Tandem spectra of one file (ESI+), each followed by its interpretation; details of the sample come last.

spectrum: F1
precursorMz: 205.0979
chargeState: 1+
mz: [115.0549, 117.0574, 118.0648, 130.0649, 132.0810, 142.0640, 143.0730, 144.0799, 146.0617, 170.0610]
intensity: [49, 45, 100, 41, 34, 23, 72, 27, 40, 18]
ann: ["C9H7+ loss of C2H6N2O2", "C8H7N+•", "C8H8N+ (piece *c1c[nH]c2ccccc12)", "C9H8N+ indolylmethyl (quinolinium)", "C9H10N+ (piece *Cc1c[nH]c2ccccc12)", null, "C10H9N+•", null, null, "C11H8NO+ loss of H2O + NH3"]
Assignment: C11H12N2O2, seen as [M+H]+. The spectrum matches Tryptophan, NC(Cc1c[nH]c2ccccc12)C(=O)O (MSI level 2). It comes off at 15.1 min.

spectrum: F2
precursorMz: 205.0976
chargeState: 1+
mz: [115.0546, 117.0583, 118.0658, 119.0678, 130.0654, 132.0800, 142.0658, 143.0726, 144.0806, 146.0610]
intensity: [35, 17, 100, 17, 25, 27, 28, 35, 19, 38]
ann: ["C9H7+ loss of C2H6N2O2", "C8H7N+•", "C8H8N+ (piece *c1c[nH]c2ccccc12)", null, "C9H8N+ indolylmethyl (quinolinium)", "C9H10N+ (piece *Cc1c[nH]c2ccccc12)", "C10H8N+ loss of CH5NO2", "C10H9N+•", "C10H10N+ loss of CH3NO2", "C9H8NO+ loss of C2H5NO"]
Assignment: Level 2: Tryptophan | C11H12N2O2 | [M+H]+ | c12ccccc1[nH]cc2CC(N)C(=O)O Regioisomers cannot be ruled out by MS2. Compound class: Organoheterocyclic compounds / Indoles and derivatives. It comes off at 15.2 min.

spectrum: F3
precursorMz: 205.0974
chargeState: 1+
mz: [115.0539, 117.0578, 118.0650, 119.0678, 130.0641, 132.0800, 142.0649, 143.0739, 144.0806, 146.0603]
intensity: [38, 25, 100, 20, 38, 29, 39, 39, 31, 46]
ann: ["C9H7+ loss of C2H6N2O2", "C8H7N+•", "C8H8N+ (piece *c1c[nH]c2ccccc12)", null, null, "C9H10N+ (piece *Cc1c[nH]c2ccccc12)", "C10H8N+ loss of CH5NO2", "C10H9N+•", "C10H10N+ loss of CH3NO2", "C9H8NO+ loss of C2H5NO"]
Assignment: Putatively Tryptophan (C11H12N2O2, [M+H]+): c12ccccc1c(CC(N)C(=O)O)c[nH]2. Belongs to Indoles and derivatives. It comes off at 13.3 min.

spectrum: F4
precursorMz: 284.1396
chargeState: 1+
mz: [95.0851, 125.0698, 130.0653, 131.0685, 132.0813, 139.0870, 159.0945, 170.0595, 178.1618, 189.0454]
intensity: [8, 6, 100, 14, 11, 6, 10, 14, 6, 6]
ann: [null, null, "C9H8N+ indolylmethyl (quinolinium)", null, "C9H10N+ (piece *Cc1c[nH]c2ccccc12)", null, null, "C11H8NO+", null, null]
Assignment: C16H17N3O2, seen as [M+H]+. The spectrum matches cyclo(L-Trp-L-Pro), O=C1NC(Cc2c[nH]c3ccccc23)C(=O)N2CCCC12 (MSI level 2). No standard was run, so an isomer is possible. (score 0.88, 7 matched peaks). It comes off at 20.2 min.

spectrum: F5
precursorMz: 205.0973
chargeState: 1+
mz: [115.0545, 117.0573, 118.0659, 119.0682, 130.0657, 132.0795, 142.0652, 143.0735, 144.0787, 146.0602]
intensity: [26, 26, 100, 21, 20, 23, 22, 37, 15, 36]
ann: ["C9H7+ loss of C2H6N2O2", "C8H7N+•", "C8H8N+ (piece *c1c[nH]c2ccccc12)", null, "C9H8N+ indolylmethyl (quinolinium)", null, "C10H8N+ loss of CH5NO2", "C10H9N+•", null, "C9H8NO+ loss of C2H5NO"]
Assignment: [M+H]+, C11H12N2O2, NC(Cc1c[nH]c2ccccc12)C(=O)O, Tryptophan [level 2]. Compound class: Organoheterocyclic compounds > Indoles and derivatives. It comes off at 15.1 min.

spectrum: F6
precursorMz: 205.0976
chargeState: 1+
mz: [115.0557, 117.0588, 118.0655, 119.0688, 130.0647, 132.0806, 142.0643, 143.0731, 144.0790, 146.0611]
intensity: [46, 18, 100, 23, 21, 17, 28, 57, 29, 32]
ann: [null, null, "C8H8N+ (piece *c1c[nH]c2ccccc12)", null, "C9H8N+ indolylmethyl (quinolinium)", "C9H10N+ (piece *Cc1c[nH]c2ccccc12)", null, "C10H9N+•", null, "C9H8NO+ loss of C2H5NO"]
Assignment: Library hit: Tryptophan; C11H12N2O2; [M+H]+; NC(Cc1c[nH]c2ccccc12)C(=O)O. (Organoheterocyclic compounds > Indoles and derivatives). It comes off at 13.7 min.

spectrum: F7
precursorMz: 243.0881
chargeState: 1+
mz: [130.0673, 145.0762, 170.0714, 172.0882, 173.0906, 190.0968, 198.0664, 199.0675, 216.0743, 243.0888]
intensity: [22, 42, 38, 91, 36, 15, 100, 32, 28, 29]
ann: [null, "C9H9N2+ loss of C3H2N2O2", "C10H8N3+ loss of C2H3NO2", null, null, null, "C11H8N3O+ loss of CH3NO", null, null, "precursor"]
Assignment: [M+H]+ of lumichrome (C12H10N4O2); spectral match. Cc1cc2nc3nc(O)nc(O)c3nc2cc1C. It comes off at 20.8 min.

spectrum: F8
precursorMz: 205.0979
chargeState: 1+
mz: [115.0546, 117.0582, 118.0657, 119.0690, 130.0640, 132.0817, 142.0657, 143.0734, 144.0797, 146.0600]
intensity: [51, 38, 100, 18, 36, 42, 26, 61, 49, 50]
ann: ["C9H7+ loss of C2H6N2O2", "C8H7N+•", "C8H8N+ (piece *c1c[nH]c2ccccc12)", null, null, "C9H10N+ (piece *Cc1c[nH]c2ccccc12)", "C10H8N+ loss of CH5NO2", "C10H9N+•", null, "C9H8NO+ loss of C2H5NO"]
Assignment: Neutral formula C11H12N2O2 ([M+H]+); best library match Tryptophan, SMILES NC(Cc1c[nH]c2ccccc12)C(=O)O. It comes off at 14.1 min.

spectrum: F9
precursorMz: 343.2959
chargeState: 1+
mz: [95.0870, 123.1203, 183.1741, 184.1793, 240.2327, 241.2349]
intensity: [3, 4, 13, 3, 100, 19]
ann: [null, null, "C12H23O+", null, "C15H30NO+", null]
Assignment: Ion formula C19H39N2O3+; adduct and structure open. Class: Carboxylic acids and derivatives. It comes off at 25.3 min.

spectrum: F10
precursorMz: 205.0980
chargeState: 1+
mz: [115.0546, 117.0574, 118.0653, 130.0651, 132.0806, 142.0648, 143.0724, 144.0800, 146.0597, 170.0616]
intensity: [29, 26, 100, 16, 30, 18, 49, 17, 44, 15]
ann: ["C9H7+ loss of C2H6N2O2", "C8H7N+•", "C8H8N+ (piece *c1c[nH]c2ccccc12)", "C9H8N+ indolylmethyl (quinolinium)", "C9H10N+ (piece *Cc1c[nH]c2ccccc12)", "C10H8N+ loss of CH5NO2", "C10H9N+•", "C10H10N+ loss of CH3NO2", "C9H8NO+ loss of C2H5NO", null]
Assignment: Tryptophan, C11H12N2O2, [M+H]+, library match (level 2). SMILES NC(Cc1c[nH]c2ccccc12)C(=O)O. It comes off at 13.9 min.

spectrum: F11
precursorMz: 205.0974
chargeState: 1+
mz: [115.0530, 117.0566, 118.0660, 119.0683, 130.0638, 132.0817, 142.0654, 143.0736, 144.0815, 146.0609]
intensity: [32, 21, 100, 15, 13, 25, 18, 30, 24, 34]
ann: [null, "C8H7N+•", "C8H8N+ (piece *c1c[nH]c2ccccc12)", null, null, "C9H10N+ (piece *Cc1c[nH]c2ccccc12)", "C10H8N+ loss of CH5NO2", "C10H9N+•", "C10H10N+ loss of CH3NO2", "C9H8NO+ loss of C2H5NO"]
Assignment: [M+H]+, C11H12N2O2, NC(Cc1c[nH]c2ccccc12)C(=O)O, Tryptophan [level 2]. It comes off at 15.0 min.

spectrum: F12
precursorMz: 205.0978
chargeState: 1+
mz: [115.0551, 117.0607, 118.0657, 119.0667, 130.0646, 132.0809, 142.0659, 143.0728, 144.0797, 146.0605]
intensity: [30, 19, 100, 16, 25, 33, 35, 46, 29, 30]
ann: ["C9H7+ loss of C2H6N2O2", null, "C8H8N+ (piece *c1c[nH]c2ccccc12)", null, "C9H8N+ indolylmethyl (quinolinium)", "C9H10N+ (piece *Cc1c[nH]c2ccccc12)", "C10H8N+ loss of CH5NO2", "C10H9N+•", null, "C9H8NO+ loss of C2H5NO"]
Assignment: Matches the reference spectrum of Tryptophan. Formula C11H12N2O2, ion [M+H]+, structure c1ccc2c(CC(N)C(=O)O)c[nH]c2c1. (Indoles and derivatives). It comes off at 13.9 min.

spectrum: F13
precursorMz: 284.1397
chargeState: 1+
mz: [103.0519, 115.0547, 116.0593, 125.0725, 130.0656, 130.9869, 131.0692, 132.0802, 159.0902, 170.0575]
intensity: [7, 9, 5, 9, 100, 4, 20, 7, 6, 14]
ann: [null, null, null, null, "C9H8N+ indolylmethyl (quinolinium)", null, null, "C9H10N+ (piece *Cc1c[nH]c2ccccc12)", null, null]
Assignment: [M+H]+, C16H17N3O2, O=C1NC(Cc2c[nH]c3ccccc23)C(=O)N2CCCC12, cyclo(L-Trp-L-Pro) [level 2] Stereochemistry is not determined. Compound class: Organic acids and derivatives > Carboxylic acids and derivatives. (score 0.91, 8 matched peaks). It comes off at 20.3 min.

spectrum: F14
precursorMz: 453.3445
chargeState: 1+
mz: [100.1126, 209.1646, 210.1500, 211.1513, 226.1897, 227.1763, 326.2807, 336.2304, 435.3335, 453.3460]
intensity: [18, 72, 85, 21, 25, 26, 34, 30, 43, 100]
ann: ["C6H14N+", "C12H21N2O+", "C12H20NO2+", null, null, "C12H23N2O2+", "C18H36N3O2+", null, "C24H43N4O3+ loss of H2O", "precursor"]
Assignment: Ion formula C24H45N4O4+; adduct and structure open. Class: Lactams. It comes off at 18.2 min.

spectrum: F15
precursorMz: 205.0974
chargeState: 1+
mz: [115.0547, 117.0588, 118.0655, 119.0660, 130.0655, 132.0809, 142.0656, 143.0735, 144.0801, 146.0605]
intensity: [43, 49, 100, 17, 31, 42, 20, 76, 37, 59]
ann: ["C9H7+ loss of C2H6N2O2", null, "C8H8N+ (piece *c1c[nH]c2ccccc12)", null, "C9H8N+ indolylmethyl (quinolinium)", "C9H10N+ (piece *Cc1c[nH]c2ccccc12)", "C10H8N+ loss of CH5NO2", "C10H9N+•", "C10H10N+ loss of CH3NO2", "C9H8NO+ loss of C2H5NO"]
Assignment: [M+H]+, C11H12N2O2, C(c1c[nH]c2ccccc12)C(N)C(=O)O, Tryptophan [level 2]. It comes off at 14.0 min.

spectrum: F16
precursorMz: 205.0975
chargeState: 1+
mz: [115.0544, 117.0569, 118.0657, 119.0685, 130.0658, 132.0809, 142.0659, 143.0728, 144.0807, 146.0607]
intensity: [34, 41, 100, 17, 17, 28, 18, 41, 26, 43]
ann: ["C9H7+ loss of C2H6N2O2", "C8H7N+•", "C8H8N+ (piece *c1c[nH]c2ccccc12)", null, "C9H8N+ indolylmethyl (quinolinium)", "C9H10N+ (piece *Cc1c[nH]c2ccccc12)", "C10H8N+ loss of CH5NO2", "C10H9N+•", "C10H10N+ loss of CH3NO2", "C9H8NO+ loss of C2H5NO"]
Assignment: [M+H]+, C11H12N2O2, C(=O)(O)C(N)Cc1c[nH]c2ccccc12, Tryptophan [level 2] Stereochemistry is not determined. It comes off at 13.4 min.

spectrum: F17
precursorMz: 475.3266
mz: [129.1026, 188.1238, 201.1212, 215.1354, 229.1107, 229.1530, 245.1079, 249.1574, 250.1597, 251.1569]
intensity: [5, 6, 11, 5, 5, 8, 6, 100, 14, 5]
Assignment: No confident match or formula. It comes off at 15.8 min.

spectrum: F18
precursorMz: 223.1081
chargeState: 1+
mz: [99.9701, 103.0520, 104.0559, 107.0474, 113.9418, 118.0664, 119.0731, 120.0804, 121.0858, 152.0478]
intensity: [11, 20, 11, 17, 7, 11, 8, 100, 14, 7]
ann: [null, null, null, null, null, null, null, "C8H10N+", null, null]
Assignment: Ion C11H15N2O3+, likely [M+H]+ of C11H14N2O3; structure open. It comes off at 14.8 min.

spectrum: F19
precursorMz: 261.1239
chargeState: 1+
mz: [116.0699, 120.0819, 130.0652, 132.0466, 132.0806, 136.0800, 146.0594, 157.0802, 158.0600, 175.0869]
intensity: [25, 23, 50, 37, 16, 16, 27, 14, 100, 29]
ann: ["C5H10NO2+", "C8H10N+", "C9H8N+", null, "C9H10N+", null, "C9H8NO+", null, "C10H8NO+", "C10H11N2O+ loss of C4H6O2"]
Assignment: Ion C14H17N2O3+, likely [M+H]+ of C14H16N2O3; structure open. It comes off at 16.1 min.

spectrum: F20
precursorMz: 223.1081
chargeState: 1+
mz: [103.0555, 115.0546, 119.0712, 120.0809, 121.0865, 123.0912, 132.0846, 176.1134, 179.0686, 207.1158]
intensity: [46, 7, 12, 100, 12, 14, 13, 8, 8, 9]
ann: [null, "C9H7+", "C5H11O3+", "C8H10N+", null, "C7H11N2+", null, null, null, null]
Assignment: Ion C11H15N2O3+, likely [M+H]+ of C11H14N2O3; structure open. It comes off at 14.8 min.

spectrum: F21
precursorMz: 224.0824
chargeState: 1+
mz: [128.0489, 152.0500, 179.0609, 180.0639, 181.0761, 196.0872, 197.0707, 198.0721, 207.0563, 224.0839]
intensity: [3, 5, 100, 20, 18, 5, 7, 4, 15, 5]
ann: ["C9H6N+ loss of C4H4N2O", "C11H6N+ loss of C2H4N2O", "C12H7N2+ loss of CH3NO", null, null, null, "C12H9N2O+ loss of HCN", null, "C13H7N2O+ loss of NH3", "precursor"]
Assignment: [M+H]+ of C13H9N3O. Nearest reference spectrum phenazine-1-carboxamide, NC(=O)c1cccc2nc3ccccc3nc12; the fit is partial, so an isomer is as likely. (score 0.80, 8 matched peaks). It comes off at 23.0 min.

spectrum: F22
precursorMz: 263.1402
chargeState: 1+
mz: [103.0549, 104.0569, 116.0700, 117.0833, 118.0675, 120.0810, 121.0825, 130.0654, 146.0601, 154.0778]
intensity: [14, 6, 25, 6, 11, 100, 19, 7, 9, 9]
ann: ["C8H7+", null, "C5H10NO2+", null, null, "C8H10N+", null, "C9H8N+", "C9H8NO+", null]
Assignment: Ion C14H19N2O3+, likely [M+H]+ of C14H18N2O3; structure open. Class: Carboxylic acids and derivatives. It comes off at 16.5 min.

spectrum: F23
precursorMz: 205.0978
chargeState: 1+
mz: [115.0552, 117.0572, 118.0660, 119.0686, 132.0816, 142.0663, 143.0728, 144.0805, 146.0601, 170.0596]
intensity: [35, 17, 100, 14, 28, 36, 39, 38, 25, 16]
ann: ["C9H7+ loss of C2H6N2O2", "C8H7N+•", "C8H8N+ (piece *c1c[nH]c2ccccc12)", null, "C9H10N+ (piece *Cc1c[nH]c2ccccc12)", null, "C10H9N+•", "C10H10N+ loss of CH3NO2", "C9H8NO+ loss of C2H5NO", "C11H8NO+ loss of H2O + NH3"]
Assignment: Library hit: Tryptophan; C11H12N2O2; [M+H]+; c1cccc2c(CC(N)C(=O)O)c[nH]c12. (Indoles and derivatives). It comes off at 14.0 min.

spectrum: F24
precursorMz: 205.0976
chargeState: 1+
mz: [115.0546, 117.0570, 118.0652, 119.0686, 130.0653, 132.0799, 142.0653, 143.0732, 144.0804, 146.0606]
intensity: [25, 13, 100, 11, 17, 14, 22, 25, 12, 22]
ann: ["C9H7+ loss of C2H6N2O2", "C8H7N+•", "C8H8N+ (piece *c1c[nH]c2ccccc12)", null, "C9H8N+ indolylmethyl (quinolinium)", null, "C10H8N+ loss of CH5NO2", "C10H9N+•", "C10H10N+ loss of CH3NO2", "C9H8NO+ loss of C2H5NO"]
Assignment: [M+H]+ of Tryptophan (C11H12N2O2); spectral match. NC(Cc1c[nH]c2ccccc12)C(=O)O. (Organoheterocyclic compounds > Indoles and derivatives). It comes off at 13.5 min.

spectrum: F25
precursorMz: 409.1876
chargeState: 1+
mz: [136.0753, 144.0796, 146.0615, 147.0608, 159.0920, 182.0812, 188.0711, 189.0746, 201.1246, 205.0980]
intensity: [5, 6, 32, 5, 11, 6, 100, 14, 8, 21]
ann: ["C8H10NO+", null, null, null, "C10H11N2+", "C9H12NO3+", "C11H10NO2+", null, "C9H17N2O3+", "C11H13N2O2+"]
Assignment: Ion formula C22H25N4O4+; adduct and structure open. Class: Indoles and derivatives. It comes off at 15.4 min.
Candidates for C11H12N2O2 [2M+H]+, with the chance of each: 0.30 Tryptophan, NC(Cc1c[nH]c2ccccc12)C(=O)O; 0.70 not listed

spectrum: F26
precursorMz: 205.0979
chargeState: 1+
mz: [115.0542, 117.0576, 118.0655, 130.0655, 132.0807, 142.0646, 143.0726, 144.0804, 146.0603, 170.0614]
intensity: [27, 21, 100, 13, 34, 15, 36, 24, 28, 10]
ann: ["C9H7+ loss of C2H6N2O2", "C8H7N+•", "C8H8N+ (piece *c1c[nH]c2ccccc12)", "C9H8N+ indolylmethyl (quinolinium)", "C9H10N+ (piece *Cc1c[nH]c2ccccc12)", "C10H8N+ loss of CH5NO2", "C10H9N+•", "C10H10N+ loss of CH3NO2", "C9H8NO+ loss of C2H5NO", null]
Assignment: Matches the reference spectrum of Tryptophan. Formula C11H12N2O2, ion [M+H]+, structure NC(Cc1c[nH]c2ccccc12)C(=O)O. Compound class: Organoheterocyclic compounds > Indoles and derivatives. It comes off at 13.6 min.

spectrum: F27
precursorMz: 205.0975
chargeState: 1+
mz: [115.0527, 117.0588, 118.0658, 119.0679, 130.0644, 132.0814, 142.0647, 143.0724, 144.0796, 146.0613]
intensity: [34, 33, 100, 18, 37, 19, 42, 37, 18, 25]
ann: [null, null, "C8H8N+ (piece *c1c[nH]c2ccccc12)", null, "C9H8N+ indolylmethyl (quinolinium)", "C9H10N+ (piece *Cc1c[nH]c2ccccc12)", "C10H8N+ loss of CH5NO2", "C10H9N+•", null, null]
Assignment: Neutral formula C11H12N2O2 ([M+H]+); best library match Tryptophan, SMILES NC(Cc1c[nH]c2ccccc12)C(=O)O. It comes off at 13.2 min.

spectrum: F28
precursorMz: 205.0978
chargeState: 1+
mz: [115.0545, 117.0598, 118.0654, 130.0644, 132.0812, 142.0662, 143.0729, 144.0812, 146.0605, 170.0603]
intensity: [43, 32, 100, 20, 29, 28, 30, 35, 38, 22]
ann: ["C9H7+ loss of C2H6N2O2", null, "C8H8N+ (piece *c1c[nH]c2ccccc12)", "C9H8N+ indolylmethyl (quinolinium)", "C9H10N+ (piece *Cc1c[nH]c2ccccc12)", "C10H8N+ loss of CH5NO2", "C10H9N+•", "C10H10N+ loss of CH3NO2", "C9H8NO+ loss of C2H5NO", "C11H8NO+ loss of H2O + NH3"]
Assignment: C11H12N2O2, seen as [M+H]+. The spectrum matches Tryptophan, NC(Cc1c[nH]c2ccccc12)C(=O)O (MSI level 2). Belongs to Organoheterocyclic compounds / Indoles and derivatives. It comes off at 13.6 min.

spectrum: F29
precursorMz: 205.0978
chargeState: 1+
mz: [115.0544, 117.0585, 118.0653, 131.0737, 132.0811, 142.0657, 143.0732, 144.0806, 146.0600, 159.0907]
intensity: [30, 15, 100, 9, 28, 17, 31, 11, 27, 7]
ann: ["C9H7+ loss of C2H6N2O2", null, "C8H8N+ (piece *c1c[nH]c2ccccc12)", null, "C9H10N+ (piece *Cc1c[nH]c2ccccc12)", "C10H8N+ loss of CH5NO2", "C10H9N+•", "C10H10N+ loss of CH3NO2", "C9H8NO+ loss of C2H5NO", null]
Assignment: Level 2: Tryptophan | C11H12N2O2 | [M+H]+ | NC(Cc1c[nH]c2ccccc12)C(=O)O Isomers are not excluded. Belongs to Organoheterocyclic compounds > Indoles and derivatives. It comes off at 13.6 min.

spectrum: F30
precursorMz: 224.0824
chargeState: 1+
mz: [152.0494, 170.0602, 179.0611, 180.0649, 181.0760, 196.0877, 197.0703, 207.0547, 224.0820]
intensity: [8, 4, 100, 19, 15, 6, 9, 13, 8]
ann: ["C11H6N+ loss of C2H4N2O", "C11H8NO+ loss of C2H2N2", "C12H7N2+ loss of CH3NO", null, "C12H9N2+ loss of HNCO", "C12H10N3+ loss of CO", "C12H9N2O+ loss of HCN", "C13H7N2O+ loss of NH3", "precursor"]
Assignment: Best structure, with high confidence: phenazine-1-carboxamide, NC(=O)c1cccc2nc3ccccc3nc12 (C13H9N3O, [M+H]+). It comes off at 23.0 min.
Candidates for C13H9N3O [M+H]+, with the chance of each: 0.93 phenazine-1-carboxamide, NC(=O)c1cccc2nc3ccccc3nc12; 0.07 not listed

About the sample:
Source: Pseudomonas aeruginosa
Acquired on: maXis
Preparation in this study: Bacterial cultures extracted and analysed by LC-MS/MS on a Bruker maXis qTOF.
Genotype: phzF2 transposon insertion mutant
Strain: PAO1 phzF2 transposon mutant
Dataset: Paeruginosa PAO1 - PhzF2 metabolomics
